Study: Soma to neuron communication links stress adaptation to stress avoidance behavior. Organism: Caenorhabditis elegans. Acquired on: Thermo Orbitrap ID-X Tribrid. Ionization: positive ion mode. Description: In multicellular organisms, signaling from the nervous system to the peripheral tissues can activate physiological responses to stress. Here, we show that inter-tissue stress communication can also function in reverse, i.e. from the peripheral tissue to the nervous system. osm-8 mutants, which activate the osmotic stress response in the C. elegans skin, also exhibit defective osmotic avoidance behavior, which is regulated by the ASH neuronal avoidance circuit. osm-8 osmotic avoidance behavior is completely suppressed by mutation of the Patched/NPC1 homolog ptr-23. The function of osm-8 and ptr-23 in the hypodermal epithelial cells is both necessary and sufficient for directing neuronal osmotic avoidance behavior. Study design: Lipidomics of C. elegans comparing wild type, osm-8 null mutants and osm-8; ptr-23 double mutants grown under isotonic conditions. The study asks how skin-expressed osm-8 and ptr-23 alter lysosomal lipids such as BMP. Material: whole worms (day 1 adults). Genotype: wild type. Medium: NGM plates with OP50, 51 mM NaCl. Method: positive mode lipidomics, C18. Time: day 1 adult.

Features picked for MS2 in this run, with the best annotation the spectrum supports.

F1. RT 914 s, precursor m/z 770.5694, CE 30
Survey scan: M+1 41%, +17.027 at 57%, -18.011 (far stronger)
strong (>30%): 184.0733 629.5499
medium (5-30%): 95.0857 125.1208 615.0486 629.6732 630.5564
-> Peaks explained: 630.5564 C37H77NO4P+, 629.5499 C41H73O4+, 184.0733 C5H15NO4P+, 95.0857 C7H11+. Ion formula C43H81NO8P+; adduct and structure open. Estimated probability 1.00.

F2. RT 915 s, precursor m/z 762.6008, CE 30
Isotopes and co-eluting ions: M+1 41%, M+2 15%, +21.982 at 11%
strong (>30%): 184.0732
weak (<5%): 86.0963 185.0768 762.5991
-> Likely formula C42H84NO8P ([M+H]+, ion C42H85NO8P+). Estimated probability 1.00.

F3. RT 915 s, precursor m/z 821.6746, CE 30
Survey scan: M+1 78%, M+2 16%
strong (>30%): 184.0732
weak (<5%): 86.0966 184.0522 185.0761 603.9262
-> Peaks explained: 184.0732 C5H15NO4P+, 86.0966 C5H12N+. Ion formula C45H94N2O8P+; adduct and structure open. Estimated probability 0.98.

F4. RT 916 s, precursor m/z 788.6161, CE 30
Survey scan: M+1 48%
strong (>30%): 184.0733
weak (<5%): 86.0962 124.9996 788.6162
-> Likely formula C44H86NO8P ([M+H]+, ion C44H87NO8P+). Estimated probability 0.99.

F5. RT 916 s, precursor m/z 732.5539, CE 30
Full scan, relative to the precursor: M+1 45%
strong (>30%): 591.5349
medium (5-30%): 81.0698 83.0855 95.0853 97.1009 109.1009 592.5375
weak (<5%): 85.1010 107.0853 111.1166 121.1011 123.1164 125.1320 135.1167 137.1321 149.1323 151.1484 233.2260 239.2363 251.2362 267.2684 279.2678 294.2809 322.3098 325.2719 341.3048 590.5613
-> Assigned ions: 591.5349 C38H71O4+, 95.0853 C7H11+. phosphatidylethanolamine; PE 35:1; C40H78NO8P; [M+H]+.

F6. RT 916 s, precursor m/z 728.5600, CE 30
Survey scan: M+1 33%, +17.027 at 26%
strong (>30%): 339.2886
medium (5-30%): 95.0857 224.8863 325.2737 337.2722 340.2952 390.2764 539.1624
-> Fragments: 390.2764 C20H41NO4P+, 339.2886 C21H39O3+, 337.2722 C21H37O3+, 325.2737 C20H37O3+. Likely formula C41H78NO7P ([M+H]+, ion C41H79NO7P+). Estimated probability 0.95.

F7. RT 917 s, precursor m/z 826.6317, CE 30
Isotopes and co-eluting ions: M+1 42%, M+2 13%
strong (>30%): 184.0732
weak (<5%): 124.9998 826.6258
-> Ion formula C45H90NNaO8P+; adduct and structure open. Another ion of the same compound would help confirm this. Estimated probability 0.93.

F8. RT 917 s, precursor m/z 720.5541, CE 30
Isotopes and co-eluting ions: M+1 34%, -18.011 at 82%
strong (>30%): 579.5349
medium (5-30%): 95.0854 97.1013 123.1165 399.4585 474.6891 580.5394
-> Peaks explained: 579.5349 C37H71O4+, 123.1165 C9H15+, 97.1013 C7H13+, 95.0854 C7H11+. [M+H]+ of PE 34:0, C39H78NO8P (rule-based lipid annotation).

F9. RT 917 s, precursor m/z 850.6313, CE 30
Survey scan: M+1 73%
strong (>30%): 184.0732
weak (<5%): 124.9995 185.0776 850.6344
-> Likely formula C49H88NO8P ([M+H]+, ion C49H89NO8P+). Estimated probability 0.93.

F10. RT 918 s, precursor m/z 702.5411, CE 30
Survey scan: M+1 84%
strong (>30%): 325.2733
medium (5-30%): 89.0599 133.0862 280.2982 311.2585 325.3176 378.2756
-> Assigned ions: 378.2756 C19H41NO4P+, 325.2733 C20H37O3+. Ion formula C39H77NO7P+; adduct and structure open. Estimated probability 0.97.

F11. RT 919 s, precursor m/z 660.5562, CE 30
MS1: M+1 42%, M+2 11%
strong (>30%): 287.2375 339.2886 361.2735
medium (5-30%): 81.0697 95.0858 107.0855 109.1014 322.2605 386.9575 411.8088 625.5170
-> Assigned ions: 625.5170 C41H69O4+, 361.2735 C23H37O3+, 339.2886 C21H39O3+. Head-group and chain ions give diacylglycerol: DG 18:1_20:4, C41H70O5, [M+NH4]+.

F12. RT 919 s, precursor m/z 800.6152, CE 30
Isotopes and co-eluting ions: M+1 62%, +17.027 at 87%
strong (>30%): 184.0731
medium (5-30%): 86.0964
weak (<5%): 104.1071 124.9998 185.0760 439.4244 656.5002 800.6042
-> Fragments: 184.0731 C5H15NO4P+, 86.0964 C5H12N+. Ion formula C45H87NO8P+; adduct and structure open. Estimated probability 1.00.

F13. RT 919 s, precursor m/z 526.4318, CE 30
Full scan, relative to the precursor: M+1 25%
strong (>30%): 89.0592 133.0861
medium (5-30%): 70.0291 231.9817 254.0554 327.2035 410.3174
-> Likely formula C27H56O8 ([M+NH4]+, ion C27H60NO8+). Likely class: Organooxygen compounds. Estimated probability 0.95.
Structure candidates for C27H56O8 [M+NH4]+, most likely first: 0.30 CCCCCCCCCCCCCOCCOCCOCCOCCOCCOCCOCCO; 0.07 CC(C)CCCCCCCCCCOCCOCCOCCOCCOCCOCCOCCO; 0.04 CCCCCCCCCCCC(C)OCCOCCOCCOCCOCCOCCOCCO (in silico); 0.59 none of these

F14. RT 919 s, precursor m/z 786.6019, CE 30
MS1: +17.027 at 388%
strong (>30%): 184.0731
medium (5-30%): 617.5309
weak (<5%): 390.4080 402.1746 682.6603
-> Assigned ions: 390.4080 C27H52N+, 184.0731 C5H15NO4P+. phosphatidylcholine; PC 36:2; C44H84NO8P; [M+H]+.

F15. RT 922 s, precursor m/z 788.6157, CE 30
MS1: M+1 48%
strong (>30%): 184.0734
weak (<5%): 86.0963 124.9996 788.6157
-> Likely formula C44H86NO8P ([M+H]+, ion C44H87NO8P+). Likely class: Glycerophospholipids. Estimated probability 0.99.

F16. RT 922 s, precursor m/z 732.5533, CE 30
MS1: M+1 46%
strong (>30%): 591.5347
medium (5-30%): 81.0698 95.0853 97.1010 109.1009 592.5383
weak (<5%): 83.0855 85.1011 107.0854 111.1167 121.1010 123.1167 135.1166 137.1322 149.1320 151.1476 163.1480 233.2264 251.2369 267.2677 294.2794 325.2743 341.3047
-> Fragments: 591.5347 C38H71O4+, 109.1009 C8H13+, 97.1010 C7H13+, 95.0853 C7H11+, 83.0855 C6H11+, 81.0698 C6H9+. Fragments are those of a phosphatidylethanolamine. Mass fits PE 35:1, C40H78NO8P, as [M+H]+.

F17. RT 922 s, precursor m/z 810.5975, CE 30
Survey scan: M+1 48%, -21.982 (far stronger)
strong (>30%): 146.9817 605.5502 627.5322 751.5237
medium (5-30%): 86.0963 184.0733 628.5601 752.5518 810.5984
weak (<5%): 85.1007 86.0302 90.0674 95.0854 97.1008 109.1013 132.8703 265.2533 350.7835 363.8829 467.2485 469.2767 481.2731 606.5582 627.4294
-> Lipid PC 36:1 (C44H86NO8P, [M+Na]+); chains and positions are not fixed. Another ion of the same compound would help confirm this. Estimated probability 0.92.

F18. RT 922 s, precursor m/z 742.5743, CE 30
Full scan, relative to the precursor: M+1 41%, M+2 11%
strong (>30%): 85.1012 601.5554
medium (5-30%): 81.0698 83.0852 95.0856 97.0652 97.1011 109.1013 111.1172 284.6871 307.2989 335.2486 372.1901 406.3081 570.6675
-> Fragment formulas: 601.5554 C40H73O3+, 307.2989 C21H39O+, 95.0856 C7H11+, 85.1012 C6H13+, 83.0852 C6H11+, 81.0698 C6H9+. Likely formula C42H80NO7P ([M+H]+, ion C42H81NO7P+). Estimated probability 0.96.
